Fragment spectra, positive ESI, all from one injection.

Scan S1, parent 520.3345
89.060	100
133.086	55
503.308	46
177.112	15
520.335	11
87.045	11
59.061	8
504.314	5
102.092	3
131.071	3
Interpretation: Formula C22H46O12, ion [M+NH4]+. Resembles undecaethylene glycol (OCCOCCOCCOCCOCCOCCOCCOCCOCCOCCOCCO) but not peak for peak; possibly an isomer. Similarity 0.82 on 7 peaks. Observed at 1.7 min.
Peak assignments: m/z 520.335 C22H50NO12+ (precursor); m/z 503.308 C22H47O12+ loss of NH3; m/z 177.112 C8H17O4+; m/z 133.086 C6H13O3+; m/z 131.071 C6H11O3+; m/z 89.060 C4H9O2+; m/z 87.045 C4H7O2+

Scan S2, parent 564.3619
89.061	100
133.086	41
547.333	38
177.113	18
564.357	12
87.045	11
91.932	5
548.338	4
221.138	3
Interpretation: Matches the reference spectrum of dodecaethylene glycol. Formula C24H50O13, ion [M+NH4]+, structure OCCOCCOCCOCCOCCOCCOCCOCCOCCOCCOCCOCCO. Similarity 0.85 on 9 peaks. Observed at 1.7 min.
Peak assignments: m/z 564.357 C24H54NO13+ (precursor); m/z 547.333 C24H51O13+ loss of NH3; m/z 221.138 C10H21O5+; m/z 177.113 C8H17O4+; m/z 133.086 C6H13O3+; m/z 89.061 C4H9O2+; m/z 87.045 C4H7O2+

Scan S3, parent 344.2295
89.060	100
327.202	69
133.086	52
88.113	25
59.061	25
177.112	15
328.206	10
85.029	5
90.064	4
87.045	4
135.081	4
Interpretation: Ion formula C14H34NO8+; adduct and structure open. Class: Organooxygen compounds. (p = 1.00). Observed at 1.7 min.
Peak assignments: m/z 327.202 C14H31O8+ loss of NH3; m/z 177.112 C8H17O4+; m/z 135.081 C9H11O+; m/z 133.086 C6H13O3+; m/z 89.060 C4H9O2+; m/z 87.045 C4H7O2+; m/z 85.029 C4H5O2+

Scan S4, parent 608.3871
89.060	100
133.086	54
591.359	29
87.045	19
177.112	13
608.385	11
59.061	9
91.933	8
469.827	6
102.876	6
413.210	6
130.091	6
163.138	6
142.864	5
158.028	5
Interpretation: C26H54O14, seen as [M+NH4]+; assigned to HO-PEG13-OH, OCCOCCOCCOCCOCCOCCOCCOCCOCCOCCOCCOCCOCCO. (p = 0.93). Observed at 1.7 min.
Peak assignments: m/z 608.385 C26H58NO14+ (precursor); m/z 591.359 C26H55O14+ loss of NH3; m/z 177.112 C8H17O4+; m/z 133.086 C6H13O3+; m/z 89.060 C4H9O2+; m/z 87.045 C4H7O2+
Ranked candidates for C26H54O14 [M+NH4]+: 0.93 HO-PEG13-OH, OCCOCCOCCOCCOCCOCCOCCOCCOCCOCCOCCOCCOCCO; 0.07 none of these

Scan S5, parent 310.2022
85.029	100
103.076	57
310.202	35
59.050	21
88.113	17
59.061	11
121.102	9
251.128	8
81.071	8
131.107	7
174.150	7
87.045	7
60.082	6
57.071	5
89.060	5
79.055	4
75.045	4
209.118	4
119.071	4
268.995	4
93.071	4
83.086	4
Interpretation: CAR 10:3, C17H27NO4, [M+H]+; acylcarnitine by its class-specific fragments. Observed at 1.8 min.
Peak assignments: m/z 310.202 C17H28NO4+ (precursor); m/z 251.128 C14H19O4+ loss of C3H9N; m/z 209.118 C12H17O3+; m/z 174.150 C9H20NO2+; m/z 131.107 C7H15O2+; m/z 121.102 C9H13+; m/z 119.071 C5H11O3+; m/z 103.076 C5H11O2+; m/z 88.113 C5H14N+; m/z 87.045 C4H7O2+; m/z 85.029 C4H5O2+; m/z 81.071 C6H9+; m/z 79.055 C6H7+; m/z 75.045 C3H7O2+; m/z 60.082 C3H10N+; m/z 59.050 C3H7O+; m/z 57.071 C4H9+

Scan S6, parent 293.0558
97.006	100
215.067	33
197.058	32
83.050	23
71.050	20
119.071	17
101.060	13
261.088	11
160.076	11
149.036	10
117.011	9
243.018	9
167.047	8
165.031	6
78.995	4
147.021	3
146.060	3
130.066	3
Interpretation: Likely formula C7H18O8P2 ([M+H]+, ion C7H19O8P2+). (p = 0.96). Observed at 1.8 min.
Peak assignments: m/z 243.018 C6H13O6P2+ loss of CH6O2; m/z 197.058 C6H14O5P+ loss of CH5O3P; m/z 167.047 C5H12O4P+; m/z 165.031 C5H10O4P+; m/z 149.036 C5H10O3P+; m/z 119.071 C5H11O3+; m/z 101.060 C5H9O2+; m/z 97.006 CH6O3P+; m/z 83.050 C5H7O+; m/z 71.050 C4H7O+
Ranked candidates for C7H18O8P2 [M+H]+: 0.46 CP(=O)(O)OCC(CO)(CO)COP(C)(=O)O; 0.54 none of these

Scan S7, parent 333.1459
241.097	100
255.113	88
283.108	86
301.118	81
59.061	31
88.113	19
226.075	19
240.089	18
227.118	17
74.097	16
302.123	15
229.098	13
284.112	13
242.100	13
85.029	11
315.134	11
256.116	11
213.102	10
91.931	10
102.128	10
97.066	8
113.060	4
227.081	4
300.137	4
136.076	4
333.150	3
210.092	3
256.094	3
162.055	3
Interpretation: Likely formula C17H20N2O5 ([M+H]+, ion C17H21N2O5+). (p = 0.93). Observed at 1.8 min.
Peak assignments: m/z 333.150 C17H21N2O5+ (precursor); m/z 315.134 C17H19N2O4+ loss of H2O; m/z 301.118 C16H17N2O4+ loss of CH4O; m/z 283.108 C16H15N2O3+ loss of CH6O2; m/z 255.113 C15H15N2O2+ loss of C2H6O3; m/z 241.097 C14H13N2O2+ loss of C3H8O3; m/z 240.089 C11H14NO5+ loss of C6H7N; m/z 229.098 C13H13N2O2+; m/z 227.118 C14H15N2O+; m/z 213.102 C13H13N2O+; m/z 113.060 C6H9O2+; m/z 97.066 C6H9O+; m/z 88.113 C5H14N+; m/z 85.029 C4H5O2+; m/z 74.097 C4H12N+; m/z 59.061 C2H7N2+

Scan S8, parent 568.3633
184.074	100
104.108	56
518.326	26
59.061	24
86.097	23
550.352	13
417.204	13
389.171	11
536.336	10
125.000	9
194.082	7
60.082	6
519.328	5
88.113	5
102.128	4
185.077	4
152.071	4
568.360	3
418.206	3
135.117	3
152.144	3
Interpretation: Likely formula C27H54NO9P ([M+H]+, ion C27H55NO9P+). Class: Glycerophospholipids. (p = 0.97). Observed at 1.8 min.
Peak assignments: m/z 568.360 C27H55NO9P+ (precursor); m/z 550.352 C27H53NO8P+ loss of H2O; m/z 536.336 C26H51NO8P+ loss of CH4O; m/z 518.326 C26H49NO7P+ loss of CH6O2; m/z 194.082 C10H12NO3+; m/z 184.074 C5H15NO4P+; m/z 125.000 C2H6O4P+; m/z 104.108 C5H14NO+; m/z 88.113 C5H14N+; m/z 86.097 C5H12N+; m/z 60.082 C3H10N+
Ranked candidates for C27H54NO9P [M+H]+: 0.14 COC(=O)CCCCCCCCCCCCCCCCC(=O)OCC(O)COP(=O)([O-])OCC[N+](C)(C)C (in silico); 0.86 none of these

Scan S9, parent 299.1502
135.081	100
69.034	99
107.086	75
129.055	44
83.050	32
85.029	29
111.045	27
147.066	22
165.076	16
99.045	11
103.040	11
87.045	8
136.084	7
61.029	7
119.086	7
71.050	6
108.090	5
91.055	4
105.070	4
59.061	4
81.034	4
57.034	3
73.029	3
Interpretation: Likely formula C15H22O6 ([M+H]+, ion C15H23O6+). (p = 0.98). Observed at 1.8 min.
Peak assignments: m/z 165.076 C6H13O5+; m/z 147.066 C6H11O4+; m/z 135.081 C9H11O+; m/z 129.055 C6H9O3+; m/z 119.086 C9H11+; m/z 111.045 C6H7O2+; m/z 107.086 C8H11+; m/z 103.040 C4H7O3+; m/z 99.045 C5H7O2+; m/z 91.055 C7H7+; m/z 87.045 C4H7O2+; m/z 85.029 C4H5O2+; m/z 83.050 C5H7O+; m/z 71.050 C4H7O+; m/z 69.034 C4H5O+; m/z 61.029 C2H5O2+
Ranked candidates for C15H22O6 [M+H]+: 0.14 Cc1ccc(C2OCC(O)C(C(O)C(O)CO)O2)cc1C; 0.11 Cc1ccc(C2OC(CO)C(O)C(C(O)CO)O2)cc1C; 0.05 Cc1ccc(C2OCC(O)C(C(O)C(O)CO)O2)c(C)c1; 0.70 none of these

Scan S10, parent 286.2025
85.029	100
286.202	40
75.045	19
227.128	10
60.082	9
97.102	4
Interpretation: acylcarnitine; CAR 8:1; C15H27NO4; [M+H]+. Observed at 1.8 min.
Peak assignments: m/z 286.202 C15H28NO4+ (precursor); m/z 227.128 C12H19O4+ loss of C3H9N; m/z 85.029 C4H5O2+; m/z 75.045 C3H7O2+; m/z 60.082 C3H10N+

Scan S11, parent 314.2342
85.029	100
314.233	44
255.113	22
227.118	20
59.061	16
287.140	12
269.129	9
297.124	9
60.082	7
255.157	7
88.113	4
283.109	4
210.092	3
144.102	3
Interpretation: Ion formula C17H32NO4+; adduct and structure open. Class: Fatty Acyls. (p = 1.00). Observed at 1.9 min.
Peak assignments: m/z 314.233 C17H32NO4+ (precursor); m/z 88.113 C5H14N+; m/z 85.029 C4H5O2+; m/z 60.082 C3H10N+

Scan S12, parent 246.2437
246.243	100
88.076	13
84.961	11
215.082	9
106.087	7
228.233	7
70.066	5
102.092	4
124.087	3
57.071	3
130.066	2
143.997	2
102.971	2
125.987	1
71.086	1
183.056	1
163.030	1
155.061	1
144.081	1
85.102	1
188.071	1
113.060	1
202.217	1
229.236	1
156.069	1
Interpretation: Ion formula C14H32NO2+; adduct and structure open. (p = 0.92). Observed at 2.0 min.
Peak assignments: m/z 246.243 C14H32NO2+ (precursor); m/z 228.233 C14H30NO+ loss of H2O; m/z 202.217 C12H28NO+ loss of C2H4O; m/z 85.102 C6H13+; m/z 71.086 C5H11+; m/z 57.071 C4H9+

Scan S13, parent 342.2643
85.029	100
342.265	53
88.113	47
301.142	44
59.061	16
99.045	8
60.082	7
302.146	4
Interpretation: acylcarnitine; CAR 12:1; C19H35NO4; [M+H]+. Observed at 2.1 min.
Peak assignments: m/z 342.265 C19H36NO4+ (precursor); m/z 99.045 C5H7O2+; m/z 88.113 C5H14N+; m/z 85.029 C4H5O2+; m/z 60.082 C3H10N+

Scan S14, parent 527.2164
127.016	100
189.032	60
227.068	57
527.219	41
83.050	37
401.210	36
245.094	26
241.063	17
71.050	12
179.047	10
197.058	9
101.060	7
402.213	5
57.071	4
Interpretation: Likely formula C22H40O10P2 ([M+H]+, ion C22H41O10P2+). (p = 0.91). Observed at 2.2 min.
Peak assignments: m/z 527.219 C22H41O10P2+ (precursor); m/z 401.210 C20H34O6P+; m/z 245.094 C11H18O4P+; m/z 241.063 C11H14O4P+; m/z 227.068 C7H16O6P+; m/z 197.058 C6H14O5P+; m/z 189.032 C7H10O4P+; m/z 179.047 C6H12O4P+; m/z 127.016 C2H8O4P+; m/z 101.060 C5H9O2+; m/z 83.050 C5H7O+; m/z 71.050 C4H7O+; m/z 57.071 C4H9+
Ranked candidates for C22H40O10P2 [M+H]+: 0.13 COP(=O)(OC)OCC(CO)(CO)COP(=O)(OC)Oc1ccc(C(C)(C)C)cc1C(C)(C)C (in silico); 0.04 COP(=O)(OC)OCC(CO)(CO)COP(=O)(OC)Oc1c(C(C)(C)C)cccc1C(C)(C)C (in silico); 0.83 none of these

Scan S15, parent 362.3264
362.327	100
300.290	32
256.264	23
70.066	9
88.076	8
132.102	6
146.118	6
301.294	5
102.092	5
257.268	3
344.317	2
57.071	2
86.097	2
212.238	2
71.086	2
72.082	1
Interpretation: Ion formula C20H44NO4+; adduct and structure open. (p = 1.00). Observed at 2.2 min.
Peak assignments: m/z 362.327 C20H44NO4+ (precursor); m/z 344.317 C20H42NO3+ loss of H2O; m/z 300.290 C18H38NO2+ loss of C2H6O2; m/z 256.264 C16H34NO+; m/z 212.238 C14H30N+; m/z 146.118 C7H16NO2+; m/z 132.102 C6H14NO2+; m/z 102.092 C5H12NO+; m/z 88.076 C4H10NO+; m/z 86.097 C5H12N+; m/z 71.086 C5H11+; m/z 70.066 C4H8N+; m/z 57.071 C4H9+

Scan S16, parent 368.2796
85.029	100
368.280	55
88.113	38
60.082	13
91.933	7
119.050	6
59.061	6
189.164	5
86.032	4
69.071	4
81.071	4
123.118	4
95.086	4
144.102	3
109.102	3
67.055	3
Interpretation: Ion formula C21H38NO4+; adduct and structure open. (p = 0.99). Observed at 2.2 min.
Peak assignments: m/z 368.280 C21H38NO4+ (precursor); m/z 189.164 C14H21+; m/z 119.050 C8H7O+; m/z 88.113 C5H14N+; m/z 85.029 C4H5O2+; m/z 81.071 C6H9+; m/z 69.071 C5H9+; m/z 60.082 C3H10N+

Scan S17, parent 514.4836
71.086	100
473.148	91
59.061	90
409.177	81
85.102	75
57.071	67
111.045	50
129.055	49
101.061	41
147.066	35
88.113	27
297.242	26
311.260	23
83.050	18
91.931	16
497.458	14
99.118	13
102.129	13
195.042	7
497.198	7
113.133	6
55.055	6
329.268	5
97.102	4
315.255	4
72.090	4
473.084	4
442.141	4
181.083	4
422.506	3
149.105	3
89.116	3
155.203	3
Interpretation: Ion formula C31H64NO4+; adduct and structure open. (p = 0.98). Observed at 2.4 min.
Peak assignments: m/z 497.458 C31H61O4+ loss of NH3; m/z 329.268 C19H37O4+; m/z 315.255 C18H35O4+; m/z 147.066 C6H11O4+; m/z 129.055 C6H9O3+; m/z 113.133 C8H17+; m/z 111.045 C6H7O2+; m/z 101.061 C5H9O2+; m/z 99.118 C7H15+; m/z 97.102 C7H13+; m/z 85.102 C6H13+; m/z 83.050 C5H7O+; m/z 71.086 C5H11+; m/z 57.071 C4H9+; m/z 55.055 C4H7+

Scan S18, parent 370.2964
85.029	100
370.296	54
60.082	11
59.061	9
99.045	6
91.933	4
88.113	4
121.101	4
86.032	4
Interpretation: Fragments are those of a acylcarnitine. Mass fits CAR 14:1, C21H39NO4, as [M+H]+. Double-bond position and branching are not determined. Observed at 2.5 min.
Peak assignments: m/z 370.296 C21H40NO4+ (precursor); m/z 99.045 C5H7O2+; m/z 85.029 C4H5O2+; m/z 60.082 C3H10N+

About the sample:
Sample origin: Homo sapiens
Acquired on: Q-Exactive
Preparation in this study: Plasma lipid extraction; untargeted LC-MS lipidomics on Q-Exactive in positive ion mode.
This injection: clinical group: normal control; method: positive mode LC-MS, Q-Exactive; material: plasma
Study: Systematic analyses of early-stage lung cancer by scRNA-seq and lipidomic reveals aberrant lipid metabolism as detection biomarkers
